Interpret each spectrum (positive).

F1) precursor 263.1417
86.0979, 7
104.0517, 100 [C4H10NS+ (C7H13NO3 lost)]
120.0801, 8 [C8H10N+ (C3H13NO3S lost)]
123.1171, 9 [C9H15+ (C2H8N2O3S lost)]
130.0507, 17
132.1025, 11 [C6H14NO2+ (C5H9NOS lost)]
170.0555, 11
215.1372, 21
261.1393, 9
263.1406, 83 [C11H23N2O3S+ precursor]
Annotation?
Ion C11H23N2O3S+, likely [M+H]+ of C11H22N2O3S; structure open. Class: Carboxylic acids and derivatives. Eluted at 1.8 min.
Chance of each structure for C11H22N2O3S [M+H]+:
- methionylisoleucine, CCC(C)C(NC(=O)C(N)CCSC)C(=O)O (39%)
- Met-Leu, CSCCC(N)C(=O)NC(CC(C)C)C(=O)O (6%)
- not listed (55%)

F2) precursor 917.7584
95.0850, 8 [C7H11+]
161.1322, 8 [C12H17+]
177.1628, 8 [C13H21+]
189.1624, 9 [C14H21+]
203.1786, 10 [C15H23+]
229.1951, 8 [C17H25+]
423.3618, 38 [C30H47O+]
424.3636, 11
441.3718, 100 [C30H49O2+]
442.3757, 22
What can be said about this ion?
The ion is C60H101O6+. Eluted at 5.6 min.

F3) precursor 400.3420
81.0681, 7
85.0274, 70 [C4H5O2+]
136.0413, 4
162.1087, 5
185.1370, 4
283.2619, 28 [C18H35O2+ (C5H11NO2 lost)]
284.2699, 8
339.1934, 5
341.2690, 13 [C20H37O4+ (C3H9N lost)]
400.3392, 100 [C23H46NO4+ precursor]
Best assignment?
[M+H]+ of CAR 16:0, C23H45NO4 (rule-based lipid annotation). Eluted at 5.2 min.

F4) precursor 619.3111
299.1391, 38 [C17H19N2O3+]
301.1549, 6 [C17H21N2O3+]
452.2198, 8 [C30H30NO3+ (C4H13N3O4 lost)]
453.3388, 6
480.2123, 9 [C26H30N3O6+ (C8H13NO lost)]
494.2268, 56 [C27H32N3O6+ (C7H11NO lost)]
495.2310, 32
585.2664, 8
587.2842, 100 [C33H39N4O6+ (CH4O lost)]
588.2896, 31
Which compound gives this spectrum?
Ion C34H43N4O7+, likely [M+H]+ of C34H42N4O7; structure open. Class: Tetrapyrroles and derivatives. Eluted at 3.3 min.
Chance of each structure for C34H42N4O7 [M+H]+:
- CCC1=C(C)C(C=c2[nH]c(=Cc3[nH]c(C=C4NC(=O)C(C)C4C(C)OC)c(C)c3CCC(=O)O)c(CCC(=O)O)c2C)=NC1=O (40%)
- not listed (60%)

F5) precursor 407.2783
307.2401, 19 [C23H31+ (CH8O5 lost)]
325.2524, 24 [C23H33O+ (CH6O4 lost)]
335.2360, 42 [C24H31O+ (H8O4 lost)]
352.2630, 16
353.2477, 100 [C24H33O2+ (3 H2O lost)]
354.2508, 20
370.2729, 19
371.2581, 62 [C24H35O3+ (2 H2O lost)]
372.2613, 18
389.2683, 45 [C24H37O4+ (H2O lost)]
Best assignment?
[M+H]+ of C24H38O5. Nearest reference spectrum 3-alpha-7-beta-12-keto, CC(CCC(=O)O)C1CCC2C3C(O)CC4CC(O)CCC4(C)C3CC(=O)C12C; the fit is partial, so an isomer is as likely. Belongs to Lipids and lipid-like molecules / Steroids and steroid derivatives. Eluted at 3.0 min.

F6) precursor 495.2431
120.0802, 39 [C8H10N+]
166.0846, 37 [C7H10N4O+•]
173.1276, 39 [C8H17N2O2+]
183.1125, 47 [C9H15N2O2+]
201.1239, 37 [C9H17N2O3+]
231.0985, 45
277.1179, 100 [C14H17N2O4+]
295.1314, 35
312.1545, 61 [C14H22N3O5+ (C9H13NO3 lost)]
396.1761, 43 [C18H26N3O7+ (C5H9NO lost)]
Annotation?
Ion C23H35N4O8+, likely [M+H]+ of C23H34N4O8; structure open. Eluted at 2.4 min.
Chance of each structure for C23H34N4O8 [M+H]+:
- CC(C)C(N)C(=O)NC(C(=O)NC(CCC(=O)O)C(=O)NC(Cc1ccccc1)C(=O)O)C(C)O (in silico) (17%)
- not listed (83%)

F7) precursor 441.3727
95.0851, 30 [C7H11+]
163.1477, 26 [C12H19+]
203.1796, 42 [C15H23+]
215.1791, 27 [C16H23+]
221.1898, 40 [C15H25O+]
233.1895, 28 [C16H25O+]
247.2059, 28 [C17H27O+ (C13H22O lost)]
423.3622, 98 [C30H47O+ (H2O lost)]
424.3658, 27
441.3720, 100 [C30H49O2+ precursor]
Identity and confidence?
Tentative: Soyaspongenol C (C30H48O2, [M+H]+), CC1(C)C=CC2(C)CCC3(C)C(=CCC4C5(C)CCC(O)C(C)(CO)C5CCC43C)C2C1, or a close isomer. Class: Lipids and lipid-like molecules / Prenol lipids. May be an in-source fragment of F2. Eluted at 5.6 min.

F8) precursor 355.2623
93.0699, 6 [C7H9+]
105.0688, 8 [C8H9+]
119.0859, 10 [C9H11+]
131.0840, 5
133.1001, 8 [C10H13+]
145.0990, 9
157.1000, 6 [C12H13+ (C12H22O2 lost)]
159.1161, 9 [C12H15+ (C12H20O2 lost)]
213.1630, 10 [C16H21+ (C8H14O2 lost)]
355.2624, 100 [C24H35O2+ precursor]
Annotation?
The ion is C24H35O2+. Possibly formed in the source. Eluted at 3.1 min.

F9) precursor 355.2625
105.0684, 11
119.0855, 16 [C9H11+]
133.1015, 14 [C10H13+]
145.0994, 15
147.1174, 21 [C11H15+]
159.1165, 16 [C12H15+ (C12H20O2 lost)]
185.1316, 16 [C14H17+ (C10H18O2 lost)]
199.1497, 13
211.1466, 13 [C16H19+ (C8H16O2 lost)]
355.2623, 100 [C24H35O2+ precursor]
What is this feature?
The ion is C24H35O2+. Eluted at 3.5 min.
Chance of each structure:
- Apocholic acid, CC(CCC(=O)O)C1CCC2=C3CCC4CC(O)CCC4(C)C3CC(O)C21C as [M+H-2H2O]+ (7%)
- CC1(C2CCC3C4CC=C5CC(O)CCC5(C)C4CCC32C)CCC(=O)O1 as [M+H-H2O]+ (3%)
- not listed (90%)

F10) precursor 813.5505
245.1524, 15 [C16H21O2+]
271.1682, 15 [C18H23O2+]
317.2256, 9 [C24H29+]
335.2365, 36 [C24H31O+]
353.2470, 100 [C24H33O2+]
354.2505, 26
371.2577, 42 [C24H35O3+]
372.2608, 10
389.2685, 70 [C24H37O4+]
390.2708, 17
What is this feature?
The ion is C48H77O10+. Class: Steroids and steroid derivatives. Eluted at 3.3 min.

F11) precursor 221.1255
90.0541, 34 [C3H8NO2+ (C7H10NNa lost)]
95.0488, 7 [C6H7O+ (C4H11N2NaO lost)]
103.0753, 7 [C5H11O2+ (C5H7N2Na lost)]
122.0570, 100 [C5H9NNaO+ (C5H9NO lost)]
123.0610, 10
124.0738, 5 [C5H11NNaO+ (C5H7NO lost)]
160.0957, 4
184.0956, 26
202.1081, 18
203.1107, 5
Annotation?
The ion is C10H18N2NaO2+. Eluted at 0.6 min.

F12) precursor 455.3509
95.0857, 19 [C7H11+]
107.0872, 10
109.1023, 13
159.1091, 10
215.1801, 12
261.1822, 22
313.2738, 100 [C19H37O3+ (C11H10 lost)]
314.2739, 19
437.3502, 11
455.3566, 13
What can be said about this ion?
The ion is C30H47O3+. Eluted at 4.6 min.

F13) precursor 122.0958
79.0549, 25 [C6H7+ (C2H5N lost)]
103.0493, 3
105.0458, 10
105.0689, 100 [C8H9+ (NH3 lost)]
Best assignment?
The ion is C8H12N+. Eluted at 0.7 min.

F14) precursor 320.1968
120.0798, 9 [C8H10N+]
121.0884, 6
124.0750, 29 [C7H10NO+ (C10H16N2O2 lost)]
134.0954, 6 [C9H12N+ (C8H14N2O3 lost)]
138.0916, 8 [C8H12NO+ (C9H14N2O2 lost)]
150.0919, 3
180.1014, 100 [C10H14NO2+ (C7H12N2O lost)]
181.1054, 9
303.1704, 24 [C17H23N2O3+ (NH3 lost)]
304.1754, 6
Identity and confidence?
Best ion formula, uncertain: C17H26N3O3+. Eluted at 2.6 min.

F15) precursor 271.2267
83.0850, 12 [C6H11+ (C10H20O3 lost)]
85.1013, 19 [C6H13+ (C10H18O3 lost)]
95.0849, 13 [C7H11+ (C9H20O3 lost)]
97.0998, 17
113.0956, 58 [C7H13O+ (C9H18O2 lost)]
217.1945, 27 [C16H25+ (3 H2O lost)]
225.2216, 39 [C15H29O+ (CH2O2 lost)]
235.2052, 22 [C16H27O+ (2 H2O lost)]
253.2168, 22
271.2271, 100 [C16H31O3+ precursor]
What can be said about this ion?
Ion C16H31O3+, likely [M+H]+ of C16H30O3; structure open. Eluted at 4.9 min.
Chance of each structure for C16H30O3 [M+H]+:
- 10-keto palmitic acid, CCCCCCC(=O)CCCCCCCCC(=O)O (27%)
- not listed (73%)

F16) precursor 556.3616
120.0800, 43 [C8H10N+]
166.0854, 48 [C9H12NO2+]
182.0807, 17
227.1456, 13
319.2457, 13 [C17H35O5+]
337.2516, 29 [C24H33O+]
502.3307, 100 [C33H44NO3+ (3 H2O lost)]
503.3392, 29
520.3373, 12
521.3412, 11
Which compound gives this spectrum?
Tentative: Phe-CA (C33H49NO6, [M+H]+), OC1CC2CC(O)CCC2(C)C2CC(O)C3(C)C(C(C)CCC(=O)NC(Cc4ccccc4)C(=O)O)CCC3C12, or a close isomer. Could also be Phe-gMCA (CC(CCC(=O)NC(Cc1ccccc1)C(=O)O)C1CCC2C3C(O)C(O)C4CC(O)CCC4(C)C3CCC12C). Eluted at 3.3 min.

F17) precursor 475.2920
120.0809, 8 [C8H10N+]
219.1483, 11 [C13H19N2O+]
229.1544, 100 [C11H21N2O3+]
230.1579, 12
247.1437, 6 [C14H19N2O2+]
352.1528, 3
376.2253, 4
Which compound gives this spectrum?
Ion C25H39N4O5+, likely [M+H]+ of C25H38N4O5; structure open. Eluted at 2.7 min.
Chance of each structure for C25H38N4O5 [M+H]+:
- CCC(C)C(NC(=O)C1CCCN1C(=O)C(Cc1ccccc1)NC(=O)C(N)C(C)C)C(=O)O (in silico) (12%)
- CC(C)CC(NC(=O)C1CCCN1C(=O)C(Cc1ccccc1)NC(=O)C(N)C(C)C)C(=O)O (in silico) (5%)
- not listed (83%)

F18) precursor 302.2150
81.0697, 15 [C6H9+]
95.0856, 17 [C7H11+]
109.1021, 28
123.1163, 20 [C9H15+ (C7H17NO2S lost)]
165.1629, 100 [C12H21+ (C4H11NO2S lost)]
166.1678, 19
189.1638, 73 [C14H21+ (C2H11NO2S lost)]
190.1696, 18
207.1737, 82 [C14H23O+ (C2H9NOS lost)]
285.1852, 31
What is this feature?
The ion is C16H32NO2S+. Eluted at 3.7 min.

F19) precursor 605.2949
148.0738, 38 [C7H8N4+•]
166.0860, 75 [C9H12NO2+]
229.1333, 41 [C14H17N2O+]
271.1415, 30 [C13H21NO5+•]
273.1231, 21 [C15H17N2O3+]
273.1586, 15 [C16H21N2O2+]
289.1523, 100
291.1679, 46
505.1339, 23
564.1410, 23
Annotation?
The ion is C33H41N4O7+. Class: Tetrapyrroles and derivatives. Eluted at 3.3 min.

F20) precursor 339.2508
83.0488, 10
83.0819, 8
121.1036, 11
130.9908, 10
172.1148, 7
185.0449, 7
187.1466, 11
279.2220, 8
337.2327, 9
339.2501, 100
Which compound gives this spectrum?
Not annotated. Eluted at 4.4 min.

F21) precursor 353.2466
143.0848, 39 [C11H11+]
145.1006, 26 [C11H13+]
155.0850, 24 [C12H11+ (C12H22O2 lost)]
157.1011, 29 [C12H13+ (C12H20O2 lost)]
169.1009, 29 [C13H13+ (C11H20O2 lost)]
245.1535, 63 [C16H21O2+ (C8H12 lost)]
271.1683, 55 [C18H23O2+ (C6H10 lost)]
297.1840, 24 [C20H25O2+ (C4H8 lost)]
335.2366, 49 [C24H31O+ (H2O lost)]
353.2464, 100 [C24H33O2+ precursor]
Best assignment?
The ion is C24H33O2+. Possibly formed in the source. Eluted at 3.3 min.

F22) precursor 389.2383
131.0798, 25
132.1017, 25 [C6H14NO2+]
159.0779, 30 [C9H9N3+•]
169.0965, 30 [C8H13N2O2+]
187.1069, 42 [C8H15N2O3+]
203.1404, 100 [C12H17N3+•]
240.1333, 52 [C11H18N3O3+ (C6H15NO3 lost)]
258.1443, 29 [C11H20N3O4+ (C6H13NO2 lost)]
290.1716, 46
389.2413, 34 [C17H33N4O6+ precursor]
What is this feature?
Ion C17H33N4O6+, likely [M+H]+ of C17H32N4O6; structure open. Eluted at 2.0 min.
Chance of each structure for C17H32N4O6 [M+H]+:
- CC(C)CC(NC(=O)C(C)NC(=O)C(CO)NC(=O)C(N)C(C)C)C(=O)O (in silico) (6%)
- CCC(C)C(NC(=O)C(C)NC(=O)C(CO)NC(=O)C(N)C(C)C)C(=O)O (in silico) (4%)
- not listed (90%)

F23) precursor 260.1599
83.0587, 15
84.0433, 25 [C4H6NO+ (C7H16N2O3 lost)]
86.0946, 20
130.0855, 11 [C6H12NO2+ (C5H10N2O2 lost)]
132.1008, 52 [C6H14NO2+ (C5H8N2O2 lost)]
188.0680, 12
197.1275, 68 [C10H17N2O2+ (CH5NO2 lost)]
242.1488, 66 [C11H20N3O3+ (H2O lost)]
243.1343, 100 [C11H19N2O4+ (NH3 lost)]
244.1478, 21
What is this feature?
The ion is C11H22N3O4+. Class: Carboxylic acids and derivatives. Eluted at 0.6 min.
Chance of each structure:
- Pyroglutamylleucine, CC(C)CC(NC(=O)C1CCC(=O)N1)C(=O)O as [M+NH4]+ (18%)
- CC(C)CC(NC(=O)CCC(N)C(N)=O)C(=O)O as [M+H]+ (in silico) (5%)
- not listed (77%)

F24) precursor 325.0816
196.0784, 15
221.0698, 26 [C14H9N2O+ (C3H4O4 lost)]
222.0775, 38 [C14H10N2O+•]
223.0857, 19 [C14H11N2O+ (C3H2O4 lost)]
233.0714, 14 [C15H9N2O+ (C2H4O4 lost)]
248.0606, 12
251.0802, 18 [C15H11N2O2+ (C2H2O3 lost)]
279.0755, 100 [C16H11N2O3+ (CH2O2 lost)]
297.0849, 26 [C16H13N2O4+ (CO lost)]
325.0801, 95 [C17H13N2O5+ precursor]
Annotation?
Ion C17H13N2O5+, likely [M+H]+ of C17H12N2O5; structure open. Eluted at 2.6 min.
Chance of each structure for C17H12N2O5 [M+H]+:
- O=C(O)c1cc2c([nH]c3ccc(O)cc32)c(-c2ccc(CO)o2)n1 (in silico) (12%)
- not listed (88%)

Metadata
Sample origin: Homo sapiens
Acquired on: maXis
This injection: material: feces; clinical group: healthy; method: reverse phase C18, ESI positive, maXis II; extract: methanol-water (1:1)
Title: twin study
MassIVE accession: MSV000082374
